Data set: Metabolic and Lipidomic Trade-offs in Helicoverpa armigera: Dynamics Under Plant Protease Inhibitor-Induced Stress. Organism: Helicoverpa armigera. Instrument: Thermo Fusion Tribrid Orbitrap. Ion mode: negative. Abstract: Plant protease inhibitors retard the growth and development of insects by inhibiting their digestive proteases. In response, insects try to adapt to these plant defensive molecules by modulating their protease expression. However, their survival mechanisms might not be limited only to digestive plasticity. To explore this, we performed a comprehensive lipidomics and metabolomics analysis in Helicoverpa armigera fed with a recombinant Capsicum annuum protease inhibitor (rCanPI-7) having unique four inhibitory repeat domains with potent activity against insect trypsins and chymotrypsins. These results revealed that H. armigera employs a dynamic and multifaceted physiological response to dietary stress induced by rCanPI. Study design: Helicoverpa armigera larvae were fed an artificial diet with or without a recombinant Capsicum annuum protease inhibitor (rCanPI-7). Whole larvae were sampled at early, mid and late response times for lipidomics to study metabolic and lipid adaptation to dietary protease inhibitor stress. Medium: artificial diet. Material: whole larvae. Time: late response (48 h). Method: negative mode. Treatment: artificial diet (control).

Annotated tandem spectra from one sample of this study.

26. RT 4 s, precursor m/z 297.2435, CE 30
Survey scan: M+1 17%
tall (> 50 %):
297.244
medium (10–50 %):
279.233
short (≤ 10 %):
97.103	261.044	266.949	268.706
Ion formula C18H33O3-; adduct and structure open. (p = 1.00).
Annotated peaks: 97.103 C7H13- | 279.233 C18H31O2- (loss of H2O) | 297.244 precursor

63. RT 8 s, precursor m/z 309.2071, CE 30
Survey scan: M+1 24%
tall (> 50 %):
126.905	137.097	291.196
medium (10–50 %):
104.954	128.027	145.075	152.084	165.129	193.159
Ion formula C18H29O4-; adduct and structure open. (p = 0.93).
Annotated peaks: 137.097 C9H13O- | 152.084 C9H12O2-• | 165.129 C11H17O- | 193.159 C13H21O- | 291.196 C18H27O3- (loss of H2O)

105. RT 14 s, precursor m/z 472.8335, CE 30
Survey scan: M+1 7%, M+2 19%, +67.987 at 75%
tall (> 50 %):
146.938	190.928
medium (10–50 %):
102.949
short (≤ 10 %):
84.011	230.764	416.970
No annotation.

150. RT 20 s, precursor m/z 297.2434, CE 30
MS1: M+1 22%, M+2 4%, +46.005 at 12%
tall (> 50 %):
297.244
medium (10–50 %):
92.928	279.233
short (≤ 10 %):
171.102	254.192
Ion formula C18H33O3-; adduct and structure open. Class: Fatty Acyls. (p = 1.00).
Annotated peaks: 171.102 C9H15O3- | 279.233 C18H31O2- (loss of H2O) | 297.244 precursor

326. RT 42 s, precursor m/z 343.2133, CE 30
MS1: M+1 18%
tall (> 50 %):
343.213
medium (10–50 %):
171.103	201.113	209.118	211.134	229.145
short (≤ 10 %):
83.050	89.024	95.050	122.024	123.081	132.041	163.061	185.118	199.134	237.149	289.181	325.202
Ion formula C18H31O6-; adduct and structure open. Class: Fatty Acyls. (p = 1.00).
Annotated peaks: 83.050 C5H7O- | 89.024 C3H5O3- | 95.050 C6H7O- | 123.081 C8H11O- | 163.061 C6H11O5- | 171.103 C9H15O3- | 185.118 C10H17O3- | 199.134 C11H19O3- | 201.113 C10H17O4- | 209.118 C12H17O3- | 211.134 C12H19O3- | 229.145 C12H21O4- | 237.149 C14H21O3- | 289.181 C18H25O3- (loss of 3 H2O) | 325.202 C18H29O5- (loss of H2O) | 343.213 precursor

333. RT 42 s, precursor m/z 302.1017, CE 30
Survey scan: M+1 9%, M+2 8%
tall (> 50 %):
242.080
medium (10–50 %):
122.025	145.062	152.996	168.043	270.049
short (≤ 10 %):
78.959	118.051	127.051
Formula C8H20NO6P, ion [M+HCOO]-. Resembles Glycero-3-phosphocholine (C[N+](C)(C)CCOP(=O)([O-])OCC(O)CO) but not peak for peak; possibly an isomer. Class: Lipids and lipid-like molecules > Glycerophospholipids.
Annotated peaks: 78.959 O3P- | 152.996 C3H6O5P- | 168.043 C4H11NO4P- | 242.080 C7H17NO6P- (loss of C2H4O2)

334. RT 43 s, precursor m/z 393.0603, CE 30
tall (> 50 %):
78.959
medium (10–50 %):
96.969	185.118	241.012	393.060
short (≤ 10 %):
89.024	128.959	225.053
Ion C14H18O11P-, likely [M-H]- of C14H19O11P; structure open. (p = 0.94).
Annotated peaks: 78.959 O3P- | 89.024 C3H5O3- | 96.969 H2O4P- | 225.053 C7H14O6P- | 241.012 C6H10O8P- | 393.060 precursor

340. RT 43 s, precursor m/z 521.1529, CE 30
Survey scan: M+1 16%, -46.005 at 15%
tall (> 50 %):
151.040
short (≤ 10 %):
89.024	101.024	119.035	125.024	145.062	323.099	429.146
Ion formula C21H29O15-; adduct and structure open. (p = 1.00).
Annotated peaks: 89.024 C3H5O3- | 101.024 C4H5O3- | 119.035 C4H7O4- | 125.024 C6H5O3- | 151.040 C8H7O3- | 323.099 C12H19O10-

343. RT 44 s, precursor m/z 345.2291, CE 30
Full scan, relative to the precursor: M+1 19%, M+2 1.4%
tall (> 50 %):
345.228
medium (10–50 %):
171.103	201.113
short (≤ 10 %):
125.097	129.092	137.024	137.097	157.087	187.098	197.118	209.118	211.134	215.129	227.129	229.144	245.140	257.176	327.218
Ion formula C18H33O6-; adduct and structure open. Class: Fatty Acyls. (p = 1.00).
Annotated peaks: 125.097 C8H13O- | 129.092 C7H13O2- | 137.024 C7H5O3- | 137.097 C9H13O- | 157.087 C8H13O3- | 171.103 C9H15O3- | 187.098 C9H15O4- | 197.118 C11H17O3- | 201.113 C10H17O4- | 211.134 C12H19O3- | 215.129 C11H19O4- | 227.129 C12H19O4- | 229.144 C12H21O4- | 245.140 C12H21O5- | 257.176 C14H25O4- (loss of C4H8O2) | 327.218 C18H31O5- (loss of H2O) | 345.228 precursor

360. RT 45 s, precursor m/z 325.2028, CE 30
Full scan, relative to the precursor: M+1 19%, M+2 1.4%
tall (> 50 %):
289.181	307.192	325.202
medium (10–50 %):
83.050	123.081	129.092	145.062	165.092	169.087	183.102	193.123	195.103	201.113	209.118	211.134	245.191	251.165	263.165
Ion formula C18H29O5-; adduct and structure open. (p = 1.00).
Annotated peaks: 83.050 C5H7O- | 123.081 C8H11O- | 129.092 C7H13O2- | 165.092 C10H13O2- | 169.087 C9H13O3- | 183.102 C10H15O3- | 193.123 C12H17O2- | 195.103 C11H15O3- | 201.113 C10H17O4- | 209.118 C12H17O3- | 211.134 C12H19O3- | 245.191 C17H25O- (loss of CH4O4) | 251.165 C15H23O3- (loss of C3H6O2) | 263.165 C16H23O3- (loss of C2H6O2) | 289.181 C18H25O3- (loss of 2 H2O) | 307.192 C18H27O4- (loss of H2O) | 325.202 precursor

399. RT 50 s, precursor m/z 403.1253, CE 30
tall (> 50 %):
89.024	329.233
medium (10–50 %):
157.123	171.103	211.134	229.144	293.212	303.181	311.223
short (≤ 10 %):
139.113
Ion formula C17H23O11-; adduct and structure open. (p = 0.93).
Annotated peaks: 89.024 C3H5O3- | 139.113 C9H15O- | 157.123 C9H17O2- | 171.103 C9H15O3- | 211.134 C12H19O3-

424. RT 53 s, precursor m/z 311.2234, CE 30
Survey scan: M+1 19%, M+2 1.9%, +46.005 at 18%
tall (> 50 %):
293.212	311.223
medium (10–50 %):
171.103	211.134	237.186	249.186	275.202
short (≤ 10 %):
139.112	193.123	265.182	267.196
Ion formula C18H31O4-; adduct and structure open. (p = 1.00).
Annotated peaks: 139.112 C9H15O- | 171.103 C9H15O3- | 193.123 C12H17O2- | 211.134 C12H19O3- | 237.186 C15H25O2- (loss of C3H6O2) | 249.186 C16H25O2- (loss of C2H6O2) | 265.182 C16H25O3- (loss of C2H6O) | 267.196 C16H27O3- (loss of C2H4O) | 275.202 C18H27O2- (loss of 2 H2O) | 293.212 C18H29O3- (loss of H2O) | 311.223 precursor

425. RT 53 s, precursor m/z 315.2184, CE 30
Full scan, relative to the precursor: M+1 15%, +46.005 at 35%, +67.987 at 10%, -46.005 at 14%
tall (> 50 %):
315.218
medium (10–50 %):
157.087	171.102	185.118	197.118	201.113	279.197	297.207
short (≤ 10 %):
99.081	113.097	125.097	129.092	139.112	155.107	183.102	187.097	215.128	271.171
Ion formula C17H31O5-; adduct and structure open. Class: Fatty Acyls. (p = 1.00).
Annotated peaks: 99.081 C6H11O- | 113.097 C7H13O- | 125.097 C8H13O- | 129.092 C7H13O2- | 139.112 C9H15O- | 155.107 C9H15O2- | 157.087 C8H13O3- | 171.102 C9H15O3- | 183.102 C10H15O3- | 185.118 C10H17O3- | 187.097 C9H15O4- | 197.118 C11H17O3- | 201.113 C10H17O4- | 215.128 C11H19O4- | 279.197 C17H27O3- (loss of 2 H2O) | 297.207 C17H29O4- (loss of H2O) | 315.218 precursor

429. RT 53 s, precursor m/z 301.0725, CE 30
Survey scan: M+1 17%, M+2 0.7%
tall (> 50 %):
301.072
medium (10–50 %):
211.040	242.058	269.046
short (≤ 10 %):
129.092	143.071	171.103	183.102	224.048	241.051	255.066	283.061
Ion formula C16H13O6-; adduct and structure open. (p = 1.00).
Annotated peaks: 211.040 C13H7O3- (loss of C3H6O3) | 224.048 C14H8O3-• | 241.051 C14H9O4- (loss of C2H4O2) | 242.058 C14H10O4-• | 255.066 C15H11O4- (loss of CH2O2) | 269.046 C15H9O5- (loss of CH4O) | 283.061 C16H11O5- (loss of H2O) | 301.072 precursor

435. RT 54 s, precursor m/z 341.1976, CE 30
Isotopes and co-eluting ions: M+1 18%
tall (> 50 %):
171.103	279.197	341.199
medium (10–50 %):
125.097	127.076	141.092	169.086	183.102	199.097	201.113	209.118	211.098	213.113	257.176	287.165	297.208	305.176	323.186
Ion C18H29O6-, likely [M-H]- of C18H30O6; structure open. (p = 0.96).
Annotated peaks: 125.097 C8H13O- | 127.076 C7H11O2- | 141.092 C8H13O2- | 169.086 C9H13O3- | 171.103 C9H15O3- | 183.102 C10H15O3- | 199.097 C10H15O4- | 201.113 C10H17O4- | 209.118 C12H17O3- | 211.098 C11H15O4- | 213.113 C11H17O4- | 257.176 C14H25O4- (loss of C4H4O2) | 279.197 C17H27O3- (loss of CH2O3) | 287.165 C18H23O3- (loss of 3 H2O) | 297.208 C17H29O4- (loss of CO2) | 305.176 C18H25O4- (loss of 2 H2O) | 323.186 C18H27O5- (loss of H2O) | 341.199 precursor

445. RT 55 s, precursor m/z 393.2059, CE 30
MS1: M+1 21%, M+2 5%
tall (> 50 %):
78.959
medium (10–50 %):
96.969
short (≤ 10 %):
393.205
Ion C18H34O7P-, likely [M-H]- of C18H35O7P; structure open. (p = 0.98).
Annotated peaks: 78.959 O3P- | 96.969 H2O4P- | 393.205 precursor

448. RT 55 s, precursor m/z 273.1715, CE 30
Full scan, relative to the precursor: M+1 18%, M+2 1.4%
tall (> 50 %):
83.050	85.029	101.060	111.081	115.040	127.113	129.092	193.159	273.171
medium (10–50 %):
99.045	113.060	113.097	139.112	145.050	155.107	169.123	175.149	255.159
Ion C14H25O5-, likely [M-H]- of C14H26O5; structure open. Class: Fatty Acyls. (p = 0.97).
Annotated peaks: 83.050 C5H7O- | 85.029 C4H5O2- | 99.045 C5H7O2- | 101.060 C5H9O2- | 111.081 C7H11O- | 113.060 C6H9O2- | 113.097 C7H13O- | 115.040 C5H7O3- | 127.113 C8H15O- | 129.092 C7H13O2- | 139.112 C9H15O- | 145.050 C6H9O4- | 155.107 C9H15O2- | 169.123 C10H17O2- | 175.149 C13H19- (loss of CH6O5) | 193.159 C13H21O- (loss of CH4O4) | 255.159 C14H23O4- (loss of H2O) | 273.171 precursor

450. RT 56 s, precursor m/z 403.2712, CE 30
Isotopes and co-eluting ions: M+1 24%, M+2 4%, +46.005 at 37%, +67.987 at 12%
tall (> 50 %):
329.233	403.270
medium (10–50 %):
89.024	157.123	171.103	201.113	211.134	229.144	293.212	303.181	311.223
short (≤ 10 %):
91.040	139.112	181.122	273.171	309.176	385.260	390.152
Ion formula C21H39O7-; adduct and structure open. Class: Fatty Acyls. (p = 1.00).
Annotated peaks: 89.024 C3H5O3- | 91.040 C3H7O3- | 139.112 C9H15O- | 157.123 C9H17O2- | 171.103 C9H15O3- | 181.122 C11H17O2- | 201.113 C10H17O4- | 211.134 C12H19O3- | 229.144 C12H21O4- | 273.171 C14H25O5- | 293.212 C18H29O3- | 303.181 C15H27O6- | 311.223 C18H31O4- (loss of C3H8O3) | 329.233 C18H33O5- (loss of C3H6O2) | 385.260 C21H37O6- (loss of H2O) | 403.270 precursor

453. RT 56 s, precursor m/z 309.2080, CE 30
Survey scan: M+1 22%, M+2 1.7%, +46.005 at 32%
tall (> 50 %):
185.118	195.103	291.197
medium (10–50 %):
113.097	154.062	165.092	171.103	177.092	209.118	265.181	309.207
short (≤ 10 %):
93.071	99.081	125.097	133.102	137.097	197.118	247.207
Ion formula C18H29O4-; adduct and structure open. (p = 1.00).
Annotated peaks: 93.071 C7H9- | 99.081 C6H11O- | 113.097 C7H13O- | 125.097 C8H13O- | 133.102 C10H13- | 137.097 C9H13O- | 165.092 C10H13O2- | 171.103 C9H15O3- | 177.092 C11H13O2- | 185.118 C10H17O3- | 195.103 C11H15O3- | 197.118 C11H17O3- | 209.118 C12H17O3- | 247.207 C17H27O- (loss of CH2O3) | 265.181 C16H25O3- (loss of C2H4O) | 291.197 C18H27O3- (loss of H2O) | 309.207 precursor

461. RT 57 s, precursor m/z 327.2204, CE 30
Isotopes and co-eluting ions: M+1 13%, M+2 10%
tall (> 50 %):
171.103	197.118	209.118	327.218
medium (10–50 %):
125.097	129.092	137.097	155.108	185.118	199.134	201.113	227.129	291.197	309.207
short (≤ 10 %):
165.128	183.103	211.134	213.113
Ion C18H31O5-, likely [M-H]- of C18H32O5; structure open. (p = 0.96).
Annotated peaks: 125.097 C8H13O- | 129.092 C7H13O2- | 137.097 C9H13O- | 155.108 C9H15O2- | 165.128 C11H17O- | 171.103 C9H15O3- | 183.103 C10H15O3- | 185.118 C10H17O3- | 197.118 C11H17O3- | 199.134 C11H19O3- | 201.113 C10H17O4- | 209.118 C12H17O3- | 211.134 C12H19O3- | 213.113 C11H17O4- | 227.129 C12H19O4- | 291.197 C18H27O3- (loss of 2 H2O) | 309.207 C18H29O4- (loss of H2O) | 327.218 precursor

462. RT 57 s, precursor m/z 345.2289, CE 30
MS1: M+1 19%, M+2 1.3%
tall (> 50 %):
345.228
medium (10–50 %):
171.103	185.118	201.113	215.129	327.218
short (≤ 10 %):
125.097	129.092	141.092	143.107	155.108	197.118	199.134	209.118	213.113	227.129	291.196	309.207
Ion C18H33O6-, likely [M-H]- of C18H34O6; structure open. Class: Fatty Acyls. (p = 1.00).
Possible structures for C18H34O6 [M-H]- (probability): CCCCCC(O)C(O)C1OC1C(O)CCCCCCCC(=O)O (11%) | not listed (89%)
Annotated peaks: 125.097 C8H13O- | 129.092 C7H13O2- | 141.092 C8H13O2- | 143.107 C8H15O2- | 155.108 C9H15O2- | 171.103 C9H15O3- | 185.118 C10H17O3- | 197.118 C11H17O3- | 199.134 C11H19O3- | 201.113 C10H17O4- | 213.113 C11H17O4- | 215.129 C11H19O4- | 227.129 C12H19O4- | 291.196 C18H27O3- (loss of 3 H2O) | 309.207 C18H29O4- (loss of 2 H2O) | 327.218 C18H31O5- (loss of H2O) | 345.228 precursor

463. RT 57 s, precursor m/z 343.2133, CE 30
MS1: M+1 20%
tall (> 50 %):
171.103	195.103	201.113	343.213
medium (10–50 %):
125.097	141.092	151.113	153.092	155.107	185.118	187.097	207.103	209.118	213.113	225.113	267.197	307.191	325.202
Ion formula C18H31O6-; adduct and structure open. Class: Fatty Acyls. (p = 1.00).
Annotated peaks: 125.097 C8H13O- | 141.092 C8H13O2- | 151.113 C10H15O- | 153.092 C9H13O2- | 155.107 C9H15O2- | 171.103 C9H15O3- | 185.118 C10H17O3- | 187.097 C9H15O4- | 195.103 C11H15O3- | 201.113 C10H17O4- | 209.118 C12H17O3- | 213.113 C11H17O4- | 225.113 C12H17O4- | 267.197 C16H27O3- (loss of C2H4O3) | 307.191 C18H27O4- (loss of 2 H2O) | 325.202 C18H29O5- (loss of H2O) | 343.213 precursor

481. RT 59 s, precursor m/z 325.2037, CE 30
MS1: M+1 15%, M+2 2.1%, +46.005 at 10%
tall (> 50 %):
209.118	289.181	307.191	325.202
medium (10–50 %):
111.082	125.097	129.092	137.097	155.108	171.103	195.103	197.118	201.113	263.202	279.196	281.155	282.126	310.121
Ion formula C18H29O5-; adduct and structure open. (p = 1.00).
Annotated peaks: 111.082 C7H11O- | 125.097 C8H13O- | 129.092 C7H13O2- | 137.097 C9H13O- | 155.108 C9H15O2- | 171.103 C9H15O3- | 195.103 C11H15O3- | 197.118 C11H17O3- | 201.113 C10H17O4- | 209.118 C12H17O3- | 263.202 C17H27O2- (loss of CH2O3) | 279.196 C17H27O3- (loss of CH2O2) | 289.181 C18H25O3- (loss of 2 H2O) | 307.191 C18H27O4- (loss of H2O) | 325.202 precursor

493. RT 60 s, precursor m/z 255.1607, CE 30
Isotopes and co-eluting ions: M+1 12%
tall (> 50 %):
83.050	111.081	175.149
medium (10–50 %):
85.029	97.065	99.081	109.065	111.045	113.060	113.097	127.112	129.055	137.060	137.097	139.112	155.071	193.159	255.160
Ion C14H23O4-, likely [M-H]- of C14H24O4; structure open. (p = 0.98).
Annotated peaks: 83.050 C5H7O- | 85.029 C4H5O2- | 97.065 C6H9O- | 99.081 C6H11O- | 109.065 C7H9O- | 111.045 C6H7O2- | 111.081 C7H11O- | 113.060 C6H9O2- | 113.097 C7H13O- | 127.112 C8H15O- | 129.055 C6H9O3- | 137.060 C8H9O2- | 137.097 C9H13O- | 139.112 C9H15O- | 155.071 C8H11O3- | 175.149 C13H19- (loss of CH4O4) | 193.159 C13H21O- (loss of CH2O3) | 255.160 precursor

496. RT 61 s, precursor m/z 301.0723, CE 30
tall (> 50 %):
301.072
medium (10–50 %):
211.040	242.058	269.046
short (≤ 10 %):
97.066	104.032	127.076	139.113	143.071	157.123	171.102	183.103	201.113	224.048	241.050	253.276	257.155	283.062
Ion formula C16H13O6-; adduct and structure open. (p = 1.00).
Annotated peaks: 211.040 C13H7O3- (loss of C3H6O3) | 224.048 C14H8O3-• | 241.050 C14H9O4- (loss of C2H4O2) | 242.058 C14H10O4-• | 269.046 C15H9O5- (loss of CH4O) | 283.062 C16H11O5- (loss of H2O) | 301.072 precursor

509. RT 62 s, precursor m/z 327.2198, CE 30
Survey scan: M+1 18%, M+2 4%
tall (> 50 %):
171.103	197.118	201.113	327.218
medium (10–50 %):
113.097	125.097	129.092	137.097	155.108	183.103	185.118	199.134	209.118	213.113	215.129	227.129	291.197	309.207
Ion C18H31O5-, likely [M-H]- of C18H32O5; structure open. (p = 0.99).
Annotated peaks: 113.097 C7H13O- | 125.097 C8H13O- | 129.092 C7H13O2- | 137.097 C9H13O- | 155.108 C9H15O2- | 171.103 C9H15O3- | 183.103 C10H15O3- | 185.118 C10H17O3- | 197.118 C11H17O3- | 199.134 C11H19O3- | 201.113 C10H17O4- | 209.118 C12H17O3- | 213.113 C11H17O4- | 215.129 C11H19O4- | 227.129 C12H19O4- | 291.197 C18H27O3- (loss of 2 H2O) | 309.207 C18H29O4- (loss of H2O) | 327.218 precursor

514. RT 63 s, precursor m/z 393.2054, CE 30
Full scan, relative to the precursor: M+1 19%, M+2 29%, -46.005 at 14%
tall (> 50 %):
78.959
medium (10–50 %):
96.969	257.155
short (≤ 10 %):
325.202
Ion formula C18H34O7P-; adduct and structure open. (p = 0.96).
Annotated peaks: 78.959 O3P- | 96.969 H2O4P- | 257.155 C17H21O2-

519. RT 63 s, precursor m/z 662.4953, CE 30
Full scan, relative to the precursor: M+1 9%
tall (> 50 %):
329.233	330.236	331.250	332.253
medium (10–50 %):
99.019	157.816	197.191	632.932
Unassigned.

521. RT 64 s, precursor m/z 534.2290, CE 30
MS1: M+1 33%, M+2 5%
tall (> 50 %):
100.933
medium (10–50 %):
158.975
No confident match or formula.
